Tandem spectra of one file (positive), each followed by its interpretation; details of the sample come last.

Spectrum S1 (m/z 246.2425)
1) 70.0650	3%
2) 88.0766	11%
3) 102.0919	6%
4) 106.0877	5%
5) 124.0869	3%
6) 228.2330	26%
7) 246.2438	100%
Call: The ion is C14H32NO2+. Confidence 1.00. It comes off at 273 s.
Fragment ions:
- 228.2330 C14H30NO+ loss of H2O
- 246.2438 precursor

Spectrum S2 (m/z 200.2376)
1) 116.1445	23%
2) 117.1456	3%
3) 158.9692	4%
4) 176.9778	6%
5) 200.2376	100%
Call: The ion is C13H30N+. Confidence 1.00. It comes off at 281 s.
Fragment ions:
- 116.1445 C7H18N+ loss of C6H12
- 200.2376 precursor

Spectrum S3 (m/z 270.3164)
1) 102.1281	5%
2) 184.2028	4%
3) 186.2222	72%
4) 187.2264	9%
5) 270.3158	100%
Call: The ion is C18H40N+. Likely class: Organonitrogen compounds. Confidence 1.00. It comes off at 358 s.
Fragment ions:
- 102.1281 C6H16N+ loss of C12H24
- 186.2222 C12H28N+ loss of C6H12
- 270.3158 precursor

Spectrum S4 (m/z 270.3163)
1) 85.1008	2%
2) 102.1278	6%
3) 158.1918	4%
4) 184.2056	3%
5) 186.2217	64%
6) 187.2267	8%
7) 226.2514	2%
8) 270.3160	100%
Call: The ion is C18H40N+. Confidence 1.00. It comes off at 359 s.
Fragment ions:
- 102.1278 C6H16N+ loss of C12H24
- 184.2056 C12H26N+ loss of C6H14
- 186.2217 C12H28N+ loss of C6H12
- 270.3160 precursor

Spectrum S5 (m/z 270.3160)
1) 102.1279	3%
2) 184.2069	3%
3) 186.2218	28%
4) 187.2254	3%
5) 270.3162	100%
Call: The ion is C18H40N+. Likely class: Organonitrogen compounds. Confidence 1.00. It comes off at 369 s.
Fragment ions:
- 102.1279 C6H16N+ loss of C12H24
- 184.2069 C12H26N+ loss of C6H14
- 186.2218 C12H28N+ loss of C6H12
- 270.3162 precursor

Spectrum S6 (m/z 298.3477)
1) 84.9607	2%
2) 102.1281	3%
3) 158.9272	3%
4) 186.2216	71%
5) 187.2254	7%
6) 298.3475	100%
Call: The ion is C20H44N+. Likely class: Organonitrogen compounds. Confidence 0.97. It comes off at 394 s.
Fragment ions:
- 102.1281 C6H16N+ loss of C14H28
- 186.2216 C12H28N+ loss of C8H16
- 298.3475 precursor

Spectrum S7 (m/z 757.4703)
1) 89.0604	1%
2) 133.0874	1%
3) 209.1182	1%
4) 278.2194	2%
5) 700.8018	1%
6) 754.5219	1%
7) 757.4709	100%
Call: Likely formula C38H70O13 ([M+Na]+, ion C38H70NaO13+). Another ion of the same compound would help confirm this. Confidence 0.93. It comes off at 403 s.
Fragment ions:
- 89.0604 C4H9O2+
- 209.1182 C12H17O3+
- 757.4709 precursor

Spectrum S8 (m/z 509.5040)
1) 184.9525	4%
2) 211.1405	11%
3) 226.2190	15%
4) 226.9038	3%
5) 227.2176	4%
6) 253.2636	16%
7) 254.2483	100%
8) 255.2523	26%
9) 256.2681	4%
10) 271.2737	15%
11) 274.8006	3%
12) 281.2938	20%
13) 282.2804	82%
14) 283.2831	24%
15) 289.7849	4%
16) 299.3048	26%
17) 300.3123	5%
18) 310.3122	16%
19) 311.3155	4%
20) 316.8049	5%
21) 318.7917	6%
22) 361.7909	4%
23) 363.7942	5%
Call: Likely formula C32H64N2O2 ([M+H]+, ion C32H65N2O2+). Confidence 0.94. It comes off at 638 s.
Structure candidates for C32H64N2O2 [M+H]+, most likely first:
- 0.50 N-[2-(tetradecanoylamino)ethyl]hexadecanamide, CCCCCCCCCCCCCCCC(=O)NCCNC(=O)CCCCCCCCCCCCC
- 0.50 not listed
Fragment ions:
- 253.2636 C16H33N2+
- 254.2483 C16H32NO+
- 271.2737 C16H35N2O+
- 281.2938 C18H37N2+
- 282.2804 C18H36NO+
- 299.3048 C18H39N2O+
- 310.3122 C20H40NO+ loss of C12H25NO

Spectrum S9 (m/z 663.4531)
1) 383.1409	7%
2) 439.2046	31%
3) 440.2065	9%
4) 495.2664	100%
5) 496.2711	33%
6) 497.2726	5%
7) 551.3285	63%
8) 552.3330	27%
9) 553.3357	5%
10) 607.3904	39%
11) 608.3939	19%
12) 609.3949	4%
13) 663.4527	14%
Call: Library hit: Tris(2,4-di-tert-butylphenyl)phosphate; C42H63O4P; [M+H]+; CC(C)(C)c1ccc(OP(=O)(Oc2ccc(C(C)(C)C)cc2C(C)(C)C)Oc2ccc(C(C)(C)C)cc2C(C)(C)C)c(C(C)(C)C)c1. It comes off at 679 s.
Fragment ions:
- 383.1409 C22H24O4P+
- 439.2046 C26H32O4P+
- 495.2664 C30H40O4P+ loss of C12H24
- 551.3285 C34H48O4P+ loss of C8H16
- 607.3904 C38H56O4P+ loss of C4H8
- 663.4527 precursor

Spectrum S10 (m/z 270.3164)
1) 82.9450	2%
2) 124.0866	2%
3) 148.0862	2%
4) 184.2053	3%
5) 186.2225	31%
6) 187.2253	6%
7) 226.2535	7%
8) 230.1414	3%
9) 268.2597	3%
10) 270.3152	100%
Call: The ion is C18H40N+. Confidence 0.99. It comes off at 726 s.
Fragment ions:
- 184.2053 C12H26N+ loss of C6H14
- 186.2225 C12H28N+ loss of C6H12
- 226.2535 C15H32N+ loss of C3H8
- 270.3152 precursor

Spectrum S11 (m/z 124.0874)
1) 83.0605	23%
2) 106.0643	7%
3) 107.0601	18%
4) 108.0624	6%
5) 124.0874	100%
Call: The ion is C6H10N3+. Confidence 1.00. It comes off at 728 s.
Fragment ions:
- 83.0605 C4H7N2+ loss of C2H3N
- 107.0601 C6H7N2+ loss of NH3
- 124.0874 precursor

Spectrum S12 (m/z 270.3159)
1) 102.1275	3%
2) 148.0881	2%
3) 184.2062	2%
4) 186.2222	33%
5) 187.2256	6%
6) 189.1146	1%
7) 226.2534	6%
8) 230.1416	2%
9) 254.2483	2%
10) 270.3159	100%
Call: The ion is C18H40N+. Confidence 1.00. It comes off at 731 s.
Fragment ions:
- 102.1275 C6H16N+ loss of C12H24
- 184.2062 C12H26N+ loss of C6H14
- 186.2222 C12H28N+ loss of C6H12
- 226.2534 C15H32N+ loss of C3H8
- 270.3159 precursor

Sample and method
Instrument: maXis
Sample metadata: run type: blank; method: C18 RP-UHPLC, Bruker maXis Impact
Data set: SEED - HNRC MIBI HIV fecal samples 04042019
Tags: CMI, SEED, HIV, fecal, Human
MassIVE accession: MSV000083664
